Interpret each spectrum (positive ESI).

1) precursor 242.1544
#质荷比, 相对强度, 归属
55.054, 15, C4H7+
79.054, 8, C6H7+
118.065, 66, C8H8N+
130.065, 46, C9H8N+
144.081, 100, C10H10N+ loss of C6H10O
158.060, 14, C10H8NO+ loss of C6H12
168.081, 8, C12H10N+ loss of C4H10O
172.076, 64, C11H10NO+ loss of C5H10
181.089, 7, 
242.154, 27, precursor
Assignment: Composition C16H20NO+; not identified further. Confidence 1.00. Retention 9.9 min.

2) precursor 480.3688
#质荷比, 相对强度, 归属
109.101, 20, C8H13+
147.116, 11, C11H15+
213.164, 18, C16H21+
215.179, 10, C16H23+
253.195, 27, C19H25+
255.211, 43, C19H27+
281.227, 12, 
335.274, 10, 
409.311, 100, C28H41O2+ loss of H9NO3
427.321, 32, C28H43O3+ loss of 2 H2O + NH3
Assignment: Level 3: related to the [M+NH4]+ ion of trihydroxycholestanoic acid, CC(CCCC(C)C1CCC2C3C(O)CC4CC(O)CCC4(C)C3CC(O)C12C)C(=O)O, with +C (+12.0000 Da). 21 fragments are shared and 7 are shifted. Ion C28H50NO5+, neutral C28H46O5. The scaffold is a hypothesis. Retention 9.7 min.

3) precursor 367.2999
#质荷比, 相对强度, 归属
81.069, 51, C6H9+
95.085, 73, C7H11+
113.096, 71, C7H13O+
119.085, 49, C9H11+
133.101, 48, C10H13+
145.101, 100, C11H13+
147.116, 53, C11H15+
159.116, 81, C12H15+
213.164, 58, C16H21+
367.299, 89, precursor
Assignment: Composition C26H39O+; not identified further. Class: Steroids and steroid derivatives. Confidence 1.00. Retention 9.7 min.

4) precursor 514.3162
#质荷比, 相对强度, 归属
71.085, 19, C5H11+
85.101, 10, C6H13+
89.060, 100, 
98.060, 36, C5H8NO+
133.086, 47, 
154.086, 12, C8H12NO2+
177.113, 11, 
371.229, 10, 
382.276, 12, 
426.266, 29, 
Assignment: Composition C30H44NO6+; not identified further. Another ion of the same compound would help confirm this. Confidence 0.95. Retention 9.9 min.

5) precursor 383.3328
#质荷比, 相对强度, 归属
69.070, 53, C5H9+
81.070, 58, C6H9+
95.085, 79, C7H11+
107.085, 46, C8H11+
109.101, 72, C8H13+
145.101, 48, C11H13+
147.117, 47, C11H15+
159.117, 45, C12H15+
227.179, 42, C17H23+
365.321, 100, C27H41+ loss of H2O
Assignment: Composition C27H43O+; not identified further. Class: Steroids and steroid derivatives. Confidence 1.00. Retention 9.7 min.

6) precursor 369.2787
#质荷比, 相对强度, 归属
81.070, 49, C6H9+
95.085, 51, C7H11+
105.070, 46, C8H9+
107.085, 50, C8H11+
115.075, 51, C6H11O2+
145.101, 58, C11H13+
159.117, 66, C12H15+
199.148, 54, C15H19+
213.164, 64, C16H21+
369.279, 100, precursor
Assignment: Composition C25H37O2+; not identified further. Class: Steroids and steroid derivatives. Confidence 1.00. Retention 9.6 min.

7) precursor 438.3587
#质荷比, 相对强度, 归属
89.059, 32, 
113.096, 25, C7H13O+
133.085, 14, 
145.101, 19, C11H13+
159.116, 16, C12H15+
213.164, 14, C16H21+
227.179, 12, C17H23+
239.149, 20, 
367.299, 100, C26H39O+ loss of H9NO3
385.311, 34, C26H41O2+ loss of 2 H2O + NH3
Assignment: Composition C26H48NO4+; not identified further. Class: Steroids and steroid derivatives. Confidence 1.00. Retention 9.7 min.

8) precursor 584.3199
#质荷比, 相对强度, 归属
340.188, 13, C19H27NNaO3+
394.236, 23, C23H33NNaO3+
412.210, 28, C22H31NNaO5+
420.252, 9, C25H35NNaO3+
438.262, 16, C25H37NNaO4+
442.256, 9, C24H37NNaO5+
460.269, 7, 
482.251, 46, C26H37NNaO6+
496.302, 14, C28H43NNaO5+ loss of C3H4O3
584.319, 100, precursor
Assignment: Ion C31H47NNaO8+, likely [M+Na]+ of C31H47NO8; structure open. Confidence 0.99. Retention 9.6 min.

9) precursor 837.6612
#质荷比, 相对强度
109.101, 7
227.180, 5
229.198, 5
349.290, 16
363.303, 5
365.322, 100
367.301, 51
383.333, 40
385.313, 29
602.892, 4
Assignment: Unassigned. Retention 9.7 min.

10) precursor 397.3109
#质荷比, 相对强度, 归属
81.070, 51, C6H9+
95.085, 51, C7H11+
97.101, 48, C7H13+
145.101, 53, C11H13+
147.117, 48, C11H15+
159.117, 68, C12H15+
213.164, 54, C16H21+
254.204, 48, C19H26+•
255.211, 100, C19H27+
397.312, 70, precursor
Assignment: Composition C27H41O2+; not identified further. Class: Steroids and steroid derivatives. Confidence 1.00. Retention 9.5 min.

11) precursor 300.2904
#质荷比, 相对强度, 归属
57.070, 13, C4H9+
58.065, 9, C3H8N+
69.070, 13, C5H9+
71.085, 4, C5H11+
83.085, 9, C6H11+
97.101, 7, C7H13+
240.269, 100, C16H34N+ loss of C2H4O2
300.290, 10, precursor
Assignment: Ion C18H38NO2+, likely [M+H]+ of C18H37NO2; structure open. Confidence 0.97. Retention 9.5 min.

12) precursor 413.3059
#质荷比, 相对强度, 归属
95.085, 49, C7H11+
107.085, 29, C8H11+
145.101, 53, C11H13+
147.117, 28, C11H15+
159.117, 43, C12H15+
173.133, 26, C13H17+
199.148, 30, C15H19+
213.164, 40, C16H21+
227.180, 37, C17H23+
395.295, 100, C27H39O2+ loss of H2O
Assignment: Level 3: related to the [M+H-2H2O]+ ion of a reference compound, CC(CCCC(CO)C(=O)O)C1CCC2C3C(O)CC4CC(O)CCC4(C)C3CC(O)C12C, with -H2O (-18.0106 Da). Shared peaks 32, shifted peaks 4. Ion formula C27H41O3+. The formula is firmer than the structure. Retention 9.7 min.

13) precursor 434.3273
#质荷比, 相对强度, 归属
76.039, 100, C2H6NO2+
85.065, 24, C5H9O+
95.085, 21, C7H11+
135.117, 27, C10H15+
144.065, 24, 
149.132, 24, C11H17+
213.164, 21, C16H21+
323.273, 70, C24H35+
341.284, 51, C24H37O+ loss of C2H7NO3
416.316, 50, C26H42NO3+ loss of H2O
Assignment: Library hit: Glycolithocholic acid; C26H43NO4; [M+H]+; C12CCC3CC(O)CCC3(C)C1CCC1(C)C(C(C)CCC(=O)NCC(=O)O)CCC21. Retention 9.6 min.

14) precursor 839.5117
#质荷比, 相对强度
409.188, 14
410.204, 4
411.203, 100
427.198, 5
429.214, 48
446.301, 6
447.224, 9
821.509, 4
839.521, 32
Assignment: Unassigned. Retention 9.6 min.

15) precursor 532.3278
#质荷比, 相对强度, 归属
98.060, 27, C5H8NO+
110.096, 10, C7H12N+
128.107, 12, C7H14NO+
154.086, 17, C8H12NO2+
180.138, 10, C11H18NO+
208.133, 8, C12H18NO2+
296.186, 7, C16H26NO4+
356.258, 8, C23H34NO2+
426.264, 8, C26H36NO4+
444.274, 100, C26H38NO5+ loss of C4H8O2
Assignment: Composition C30H46NO7+; not identified further. Confidence 1.00. Retention 9.9 min.

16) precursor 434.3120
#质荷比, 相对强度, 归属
76.039, 44, C2H6NO2+
84.044, 35, C4H6NO+
96.044, 27, C5H6NO+
126.055, 33, C6H8NO2+
135.117, 12, C10H15+
144.065, 100, C6H10NO3+
323.274, 25, 
341.284, 19, 
350.269, 15, C21H36NO3+ loss of CH8O4
416.314, 18, 
Assignment: Ion C22H44NO7+, likely [M+H]+ of C22H43NO7; structure open. Confidence 0.98. Retention 9.6 min.

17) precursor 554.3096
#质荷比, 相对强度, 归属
308.199, 7, C19H27NNaO+
378.241, 32, C23H33NNaO2+
380.256, 14, C23H35NNaO2+
396.215, 42, C22H31NNaO4+
404.257, 11, C25H35NNaO2+
422.267, 23, C25H37NNaO3+
444.274, 8, C26H38NO5+
466.259, 39, C28H36NO5+ loss of C2H9NaO2
510.319, 12, C29H45NNaO5+ loss of CO2
554.308, 100, precursor
Assignment: Composition C30H45NNaO7+; not identified further. Another ion of the same compound would help confirm this. Confidence 0.98. Retention 9.9 min.

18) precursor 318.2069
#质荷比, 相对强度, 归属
79.054, 11, C6H7+
81.070, 28, C6H9+
93.070, 19, C7H9+
95.086, 11, C7H11+
98.060, 62, C5H8NO+
107.085, 12, C8H11+
120.044, 100, C7H6NO+
121.101, 16, C9H13+
145.101, 17, C11H13+
318.208, 16, precursor
Assignment: Composition C19H28NO3+; not identified further. Confidence 0.99. Retention 9.5 min.

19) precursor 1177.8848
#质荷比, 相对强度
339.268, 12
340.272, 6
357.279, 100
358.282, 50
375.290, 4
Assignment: Not annotated. Retention 9.6 min.

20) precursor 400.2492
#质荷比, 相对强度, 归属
98.060, 95, C5H8NO+
99.044, 21, C5H7O2+
119.085, 22, C9H11+
145.101, 38, C11H13+
154.086, 37, C8H12NO2+
208.133, 75, C12H18NO2+
213.112, 69, C11H17O4+
252.195, 55, C15H26NO2+
280.190, 33, C16H26NO3+
400.248, 100, precursor
Assignment: Composition C24H34NO4+; not identified further. Confidence 0.95. Retention 9.8 min.
Possible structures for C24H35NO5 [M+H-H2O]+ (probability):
- CC(C=CC1CC(C)=CC(=O)O1)=CCC1OC(C)C(NC(=O)C=CC(C)O)CC1C (in silico): 0.13
- CC(C=C=C1CC2(CCO1)CO2)=CCC1OC(C)C(NC(=O)C=CC(C)O)CC1C: 0.07
- not listed: 0.80

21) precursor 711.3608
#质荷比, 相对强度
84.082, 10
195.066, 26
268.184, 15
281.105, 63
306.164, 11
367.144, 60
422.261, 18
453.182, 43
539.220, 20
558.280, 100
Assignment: Unknown. Retention 9.8 min.

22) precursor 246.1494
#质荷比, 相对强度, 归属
70.065, 72, C4H8N+
71.068, 24, 
86.096, 20, C5H12N+
98.060, 27, C5H8NO+
107.049, 26, C7H7O+
120.081, 46, C8H10N+
121.084, 40, 
128.107, 53, C7H14NO+
228.139, 87, C15H18NO+ loss of H2O
246.150, 100, precursor
Assignment: Tentative composition C15H20NO2+. Confidence 0.78. Retention 9.8 min.

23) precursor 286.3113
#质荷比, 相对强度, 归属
57.070, 10, C4H9+
58.065, 53, C3H8N+
62.060, 7, C2H8NO+
69.070, 5, C5H9+
71.086, 6, C5H11+
86.097, 100, C5H12N+
132.103, 27, 
286.313, 14, precursor
Assignment: Tentative composition C18H40NO+. Confidence 0.86. Retention 9.8 min.

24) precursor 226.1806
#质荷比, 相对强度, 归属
55.054, 53, C4H7+
57.070, 14, C4H9+
69.070, 100, C5H9+
82.065, 10, C5H8N+
83.085, 35, C6H11+
88.039, 25, C3H6NO2+
93.070, 11, C7H9+
96.081, 9, C6H10N+
166.159, 24, 
226.181, 21, precursor
Assignment: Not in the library, but it fragments like Azacyclotridecan-2-one (O=C1CCCCCCCCCCCN1) offset by +27.9949 = +CO. (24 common, 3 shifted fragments) Formula C13H23NO2, [M+H]+. The link is tentative. Retention 9.8 min.

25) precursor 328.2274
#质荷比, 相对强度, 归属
91.054, 17, C7H7+
103.054, 31, C8H7+
107.085, 16, C8H11+
131.049, 28, C9H7O+
136.112, 37, C9H14N+
150.128, 31, C10H16N+
164.143, 34, C11H18N+
179.167, 17, 
286.181, 21, C18H24NO2+ loss of C3H6
328.227, 100, precursor
Assignment: Ion C21H30NO2+, likely [M+H]+ of C21H29NO2; structure open. Class: Carboxylic acids and derivatives. Confidence 0.85. Retention 9.9 min.

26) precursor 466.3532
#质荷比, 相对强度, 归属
89.059, 18, 
95.085, 10, C7H11+
133.086, 11, 
145.101, 13, C11H13+
159.116, 12, C12H15+
213.163, 12, C16H21+
227.179, 12, C17H23+
239.149, 18, 
395.295, 100, C27H39O2+ loss of H9NO3
413.305, 32, C27H41O3+ loss of 2 H2O + NH3
Assignment: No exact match. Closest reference: trihydroxycholestanoic acid, CC(CCCC(C)C1CCC2C3C(O)CC4CC(O)CCC4(C)C3CC(O)C12C)C(=O)O ([M+NH4]+ 468.3684), shifted by -2.0157 (-H2). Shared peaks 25, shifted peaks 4. Formula C27H44O5, [M+NH4]+. Treat the relationship as a lead only. Retention 9.7 min.

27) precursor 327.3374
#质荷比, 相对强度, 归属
72.081, 40, C4H10N+
81.070, 21, C6H9+
89.060, 20, 
95.085, 22, C7H11+
119.085, 59, C9H11+
133.101, 100, C10H13+
145.101, 17, 
157.101, 27, 
159.117, 18, 
171.117, 43, 
Assignment: Ion C20H43N2O+, likely [M+H]+ of C20H42N2O; structure open. Class: Fatty Acyls. Confidence 0.96. Retention 9.5 min.
Possible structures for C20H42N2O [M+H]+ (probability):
- palmitoylputrescine, CCCCCCCCCCCCCCCC(=O)NCCCCN: 0.13
- not listed: 0.87

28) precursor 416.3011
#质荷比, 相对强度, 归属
76.039, 5, C2H6NO2+
84.044, 13, C4H6NO+
96.044, 32, C5H6NO+
98.060, 5, C5H8NO+
109.028, 6, C6H5O2+
126.055, 32, C6H8NO2+
144.065, 100, C6H10NO3+
350.269, 11, C21H36NO3+ loss of CH6O3
Assignment: Tentative composition C22H42NO6+. Confidence 0.66. Retention 9.6 min.

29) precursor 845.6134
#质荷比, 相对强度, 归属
227.143, 5, C16H19O+
311.258, 37, C19H35O3+
312.261, 26, 
319.241, 7, C24H31+
337.252, 12, C24H33O+
369.278, 100, C25H37O2+
387.290, 47, C25H39O3+
433.191, 7, 
Assignment: Composition C50H85O10+; not identified further. Class: Steroids and steroid derivatives. Confidence 1.00. Retention 9.6 min.
Possible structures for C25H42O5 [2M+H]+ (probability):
- Cholic Acid, Methyl Ester, COC(=O)CCC(C)C1CCC2C3C(O)CC4CC(O)CCC4(C)C3CC(O)C12C: 0.30
- not listed: 0.70

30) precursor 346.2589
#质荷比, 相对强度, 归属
69.070, 9, C5H9+
74.060, 77, C3H8NO+
83.085, 4, C6H11+
84.044, 5, C4H6NO+
102.055, 65, C4H8NO2+
105.070, 4, C8H9+
120.066, 100, C4H10NO3+
286.145, 12, 
Assignment: Ion C18H36NO5+, likely [M+H]+ of C18H35NO5; structure open. Class: Carboxylic acids and derivatives. Confidence 0.99. Retention 9.5 min.

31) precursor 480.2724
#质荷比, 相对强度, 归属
98.060, 13, C5H8NO+
109.065, 10, C7H9O+
150.091, 5, C9H12NO+
154.086, 4, C8H12NO2+
246.146, 5, C13H21NNaO2+
314.173, 5, C17H25NNaO3+
350.209, 15, C21H29NNaO2+
398.269, 10, C25H36NO3+ loss of C2H3NaO2
420.252, 100, C25H35NNaO3+ loss of C2H4O2
480.272, 69, precursor
Assignment: Ion C27H39NNaO5+, likely [M+Na]+ of C27H39NO5; structure open. Confidence 0.97. Retention 10.0 min.

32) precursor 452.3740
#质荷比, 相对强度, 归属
67.054, 10, C5H7+
81.070, 5, C6H9+
89.060, 5, 
109.101, 100, C8H13+
127.112, 10, C8H15O+
253.195, 10, 
271.206, 13, 
363.304, 17, C27H39+ loss of H11NO4
381.315, 17, C27H41O+ loss of H9NO3
417.336, 5, C27H45O3+ loss of H2O + NH3
Assignment: Ion C27H50NO4+, likely [M+NH4]+ of C27H46O4; structure open. Class: Steroids and steroid derivatives. Confidence 0.96. Retention 9.7 min.

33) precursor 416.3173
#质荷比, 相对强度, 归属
76.039, 100, C2H6NO2+
81.070, 26, C6H9+
85.065, 21, C5H9O+
95.086, 23, C7H11+
121.101, 20, C9H13+
135.117, 29, C10H15+
149.133, 23, C11H17+
323.274, 45, C24H35+ loss of C2H7NO3
341.285, 33, C24H37O+ loss of C2H5NO2
416.317, 27, precursor
Assignment: Composition C26H42NO3+; not identified further. Confidence 1.00. Retention 9.6 min.

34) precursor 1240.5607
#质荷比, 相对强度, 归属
155.070, 100, C8H11O3+
173.081, 8, C8H13O4+
241.107, 25, C12H17O5+
259.118, 20, C12H19O6+
327.145, 7, C16H23O7+
345.154, 27, C16H25O8+
431.191, 15, C20H31O10+
517.227, 10, C24H37O12+
Assignment: Ion C56H90NO29+, likely [M+NH4]+ of C56H86O29; structure open. Class: Carboxylic acids and derivatives. Confidence 0.93. Retention 9.9 min.
Possible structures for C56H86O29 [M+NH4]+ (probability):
- CC(O)CC(=O)OC(C)CC(=O)OC(C)CC(=O)OC(C)CC(=O)OC(C)CC(=O)OC(C)CC(=O)OC(C)CC(=O)OC(C)CC(=O)OC(C)CC(=O)OC(C)CC(=O)OC(C)CC(=O)OC(C)CC(=O)OC(C)CC(=O)OC(C)CC(=O)O (in silico): 0.21
- not listed: 0.79

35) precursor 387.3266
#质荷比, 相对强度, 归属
81.069, 92, C6H9+
95.085, 100, C7H11+
107.085, 80, C8H11+
109.101, 75, C8H13+
135.117, 78, C10H15+
145.101, 77, C11H13+
147.117, 92, C11H15+
159.117, 81, C12H15+
161.132, 72, C12H17+
369.317, 83, 
Assignment: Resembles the [M+H-H2O]+ spectrum of 22R-hydroxycholesterol (LMST01010086) (CC(C)CCC(O)C(C)C1CCC2C3CC=C4CC(O)CCC4(C)C3CCC12C, m/z 385.3465); the precursor differs by +O -CH2. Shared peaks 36, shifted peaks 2. That gives C26H43O2+. The scaffold is a hypothesis. Retention 9.5 min.

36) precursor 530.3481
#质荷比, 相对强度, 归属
89.059, 16, 
98.060, 55, C5H8NO+
110.096, 25, C7H12N+
128.107, 22, C7H14NO+
145.101, 15, C11H13+
154.086, 40, C8H12NO2+
180.138, 16, C11H18NO+
208.133, 14, C12H18NO2+
444.275, 100, C26H38NO5+ loss of C5H10O
452.316, 35, C29H42NO3+ loss of C2H6O3
Assignment: Composition C31H48NO6+; not identified further. Confidence 1.00. Retention 9.8 min.

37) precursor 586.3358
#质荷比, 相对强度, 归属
89.060, 25, 
98.060, 15, C5H8NO+
133.086, 14, 
340.190, 81, 
380.222, 58, 
414.227, 15, C24H32NO5+
422.233, 17, 
452.243, 39, 
526.316, 84, 
586.338, 100, precursor
Assignment: Ion C31H49NNaO8+, likely [M+Na]+ of C31H49NO8; structure open. Class: Organooxygen compounds. Confidence 0.99. Retention 9.7 min.

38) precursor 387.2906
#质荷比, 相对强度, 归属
81.070, 45, C6H9+
95.085, 52, C7H11+
115.075, 63, C6H11O2+
145.101, 61, C11H13+
159.117, 56, C12H15+
199.149, 72, C15H19+
209.133, 45, C16H17+
213.164, 59, C16H21+
227.144, 64, C16H19O+
369.280, 100, C25H37O2+ loss of H2O
Assignment: Composition C25H39O3+; not identified further. Class: Steroids and steroid derivatives. Confidence 1.00. Retention 9.6 min.

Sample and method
Organism or sample type: Burkholderia
Mass spectrometer: Orbitrap ID-X
This injection: method: Orbitrap ID-X LC-MS/MS; extract: butanol; medium: 2S4G
Study: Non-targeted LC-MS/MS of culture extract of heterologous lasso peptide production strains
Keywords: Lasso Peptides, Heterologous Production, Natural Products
